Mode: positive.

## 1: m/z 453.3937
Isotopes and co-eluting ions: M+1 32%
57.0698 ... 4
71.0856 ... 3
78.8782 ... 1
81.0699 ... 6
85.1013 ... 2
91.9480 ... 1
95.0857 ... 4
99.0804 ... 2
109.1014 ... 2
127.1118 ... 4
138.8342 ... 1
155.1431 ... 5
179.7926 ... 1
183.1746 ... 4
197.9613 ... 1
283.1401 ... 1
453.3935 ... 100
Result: Ion formula C28H53O4+; adduct and structure open. Estimated probability 0.94. Observed at 649 s. Collision energy 23.
Fragment ions: 57.0698 = C4H9+ | 71.0856 = C5H11+ | 81.0699 = C6H9+ | 85.1013 = C6H13+ | 95.0857 = C7H11+ | 99.0804 = C6H11O+ | 109.1014 = C8H13+ | 127.1118 = C8H15O+ | 155.1431 = C10H19O+ | 183.1746 = C12H23O+ | 453.3935 = precursor

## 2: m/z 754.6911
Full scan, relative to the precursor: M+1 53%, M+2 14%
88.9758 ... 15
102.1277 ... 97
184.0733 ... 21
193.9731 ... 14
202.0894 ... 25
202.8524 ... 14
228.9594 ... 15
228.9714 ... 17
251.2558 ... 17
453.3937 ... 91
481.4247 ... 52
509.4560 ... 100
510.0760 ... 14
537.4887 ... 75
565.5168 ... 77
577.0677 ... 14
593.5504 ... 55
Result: Ion formula C46H92NO6+; adduct and structure open. Estimated probability 0.99. Observed at 649 s. Collision energy 23.
Fragment ions: 184.0733 = C9H12O4+• | 453.3937 = C28H53O4+ | 481.4247 = C30H57O4+ | 509.4560 = C32H61O4+ | 537.4887 = C34H65O4+ | 593.5504 = C38H73O4+

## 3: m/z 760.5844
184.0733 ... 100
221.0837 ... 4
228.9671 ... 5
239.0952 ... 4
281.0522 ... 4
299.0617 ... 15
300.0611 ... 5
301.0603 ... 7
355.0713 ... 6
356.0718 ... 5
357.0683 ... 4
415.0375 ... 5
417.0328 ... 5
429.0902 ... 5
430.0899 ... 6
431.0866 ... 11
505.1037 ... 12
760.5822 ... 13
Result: Likely formula C42H82NO8P ([M+H]+, ion C42H83NO8P+). Estimated probability 0.93. Observed at 652 s. Collision energy 23.
Fragment ions: 184.0733 = C5H15NO4P+ | 760.5822 = precursor

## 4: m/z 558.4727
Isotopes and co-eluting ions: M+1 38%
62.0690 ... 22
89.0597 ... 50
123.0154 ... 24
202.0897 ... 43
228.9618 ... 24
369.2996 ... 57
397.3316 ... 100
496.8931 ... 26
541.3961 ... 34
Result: Ion formula C32H64NO6+; adduct and structure open. Estimated probability 0.99. Observed at 652 s. Collision energy 23.
Fragment ions: 369.2996 = C22H41O4+ | 397.3316 = C24H45O4+

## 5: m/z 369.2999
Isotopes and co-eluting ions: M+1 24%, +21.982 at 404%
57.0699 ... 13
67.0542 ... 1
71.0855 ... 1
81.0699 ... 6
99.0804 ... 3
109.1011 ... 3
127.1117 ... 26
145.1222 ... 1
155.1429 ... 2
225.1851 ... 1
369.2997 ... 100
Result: Ion formula C22H41O4+; adduct and structure open. Likely class: Fatty Acyls. Possibly formed in the source. Estimated probability 1.00. Observed at 653 s. Collision energy 23.
Fragment ions: 57.0699 = C4H9+ | 71.0855 = C5H11+ | 81.0699 = C6H9+ | 99.0804 = C6H11O+ | 109.1011 = C8H13+ | 127.1117 = C8H15O+ | 145.1222 = C8H17O2+ | 155.1429 = C10H19O+ | 225.1851 = C14H25O2+ | 369.2997 = precursor

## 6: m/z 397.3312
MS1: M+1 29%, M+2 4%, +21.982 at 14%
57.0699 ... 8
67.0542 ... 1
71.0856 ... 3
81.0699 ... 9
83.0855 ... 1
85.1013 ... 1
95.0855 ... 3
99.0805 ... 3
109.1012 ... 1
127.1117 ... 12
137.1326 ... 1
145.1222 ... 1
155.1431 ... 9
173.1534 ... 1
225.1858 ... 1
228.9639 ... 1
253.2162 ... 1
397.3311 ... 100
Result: Ion formula C24H45O4+; adduct and structure open. Possibly formed in the source. Estimated probability 0.99. Observed at 655 s. Collision energy 23.
Fragment ions: 57.0699 = C4H9+ | 67.0542 = C5H7+ | 71.0856 = C5H11+ | 81.0699 = C6H9+ | 83.0855 = C6H11+ | 85.1013 = C6H13+ | 95.0855 = C7H11+ | 99.0805 = C6H11O+ | 109.1012 = C8H13+ | 127.1117 = C8H15O+ | 137.1326 = C10H17+ | 145.1222 = C8H17O2+ | 155.1431 = C10H19O+ | 173.1534 = C10H21O2+ | 225.1858 = C14H25O2+ | 253.2162 = C16H29O2+ | 397.3311 = precursor

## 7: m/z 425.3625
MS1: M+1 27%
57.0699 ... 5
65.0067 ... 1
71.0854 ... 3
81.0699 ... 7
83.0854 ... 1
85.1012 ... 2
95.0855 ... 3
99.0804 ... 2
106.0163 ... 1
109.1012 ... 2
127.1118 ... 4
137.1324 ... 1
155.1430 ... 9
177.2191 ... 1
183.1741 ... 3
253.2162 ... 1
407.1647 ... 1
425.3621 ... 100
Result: Ion formula C26H49O4+; adduct and structure open. Possibly formed in the source. Estimated probability 1.00. Observed at 656 s. Collision energy 23.
Fragment ions: 57.0699 = C4H9+ | 71.0854 = C5H11+ | 81.0699 = C6H9+ | 83.0854 = C6H11+ | 85.1012 = C6H13+ | 95.0855 = C7H11+ | 99.0804 = C6H11O+ | 109.1012 = C8H13+ | 127.1118 = C8H15O+ | 137.1324 = C10H17+ | 155.1430 = C10H19O+ | 183.1741 = C12H23O+ | 253.2162 = C16H29O2+ | 425.3621 = precursor

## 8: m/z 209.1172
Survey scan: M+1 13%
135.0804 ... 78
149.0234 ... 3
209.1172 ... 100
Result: Ion formula C12H17O3+; adduct and structure open. Estimated probability 0.98. Observed at 656 s. Collision energy 23.
Fragment ions: 135.0804 = C9H11O+ (C3H6O2 lost) | 209.1172 = precursor

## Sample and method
Sample origin: Homo sapiens
MS platform: Thermo Orbitrap Exploris 240
Study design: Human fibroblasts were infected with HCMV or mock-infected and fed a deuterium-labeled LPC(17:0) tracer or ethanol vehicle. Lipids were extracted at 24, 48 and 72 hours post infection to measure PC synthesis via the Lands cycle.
Run details: treatment: HCMV infection (TB40/E-GFP); material: cultured fibroblast cells; time: 72 hours post infection; strain: HFF-hTERT fibroblasts
Project: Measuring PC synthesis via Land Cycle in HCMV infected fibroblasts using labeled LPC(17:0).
